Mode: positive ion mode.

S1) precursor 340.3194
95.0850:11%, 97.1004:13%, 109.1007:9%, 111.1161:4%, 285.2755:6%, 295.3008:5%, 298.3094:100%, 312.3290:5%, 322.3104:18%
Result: The ion is C21H42NO2+. Estimated probability 1.00. Elutes at 1714 s.
Fragment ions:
95.0850 C7H11+
97.1004 C7H13+
109.1007 C8H13+
111.1161 C8H15+
298.3094 C19H40NO+
322.3104 C21H40NO+

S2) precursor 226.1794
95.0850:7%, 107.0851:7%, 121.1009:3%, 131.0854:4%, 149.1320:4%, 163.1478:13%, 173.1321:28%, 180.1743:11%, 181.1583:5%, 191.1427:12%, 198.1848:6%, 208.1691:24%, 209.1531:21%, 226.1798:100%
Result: The ion is C13H24NO2+. Estimated probability 1.00. Elutes at 1719 s.
Fragment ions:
95.0850 C7H11+
107.0851 C8H11+
121.1009 C9H13+
131.0854 C10H11+
149.1320 C11H17+
163.1478 C12H19+
173.1321 C13H17+
180.1743 C12H22N+
181.1583 C12H21O+
191.1427 C13H19O+
198.1848 C12H24NO+
208.1691 C13H22NO+
209.1531 C13H21O2+
226.1798 precursor

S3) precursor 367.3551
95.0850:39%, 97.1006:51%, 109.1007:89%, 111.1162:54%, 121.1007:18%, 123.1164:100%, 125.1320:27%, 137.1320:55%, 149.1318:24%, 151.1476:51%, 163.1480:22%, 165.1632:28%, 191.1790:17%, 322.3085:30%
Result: C24H47O2+; most likely C24H46O2 as [M+H]+. No structure assigned. Estimated probability 0.94. Elutes at 1745 s.
Fragment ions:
95.0850 C7H11+
97.1006 C7H13+
109.1007 C8H13+
111.1162 C8H15+
121.1007 C9H13+
123.1164 C9H15+
125.1320 C9H17+
137.1320 C10H17+
149.1318 C11H17+
151.1476 C11H19+
163.1480 C12H19+
165.1632 C12H21+
191.1790 C14H23+

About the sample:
Source: Homo sapiens
MS platform: LTQ Orbitrap Velos
Material: primary human microvascular endothelial cells
Method: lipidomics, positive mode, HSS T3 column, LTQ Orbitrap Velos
Time: 12 h
Treatment: mock infection
Extract: MPLEx chloroform phase (lipids)
Dataset: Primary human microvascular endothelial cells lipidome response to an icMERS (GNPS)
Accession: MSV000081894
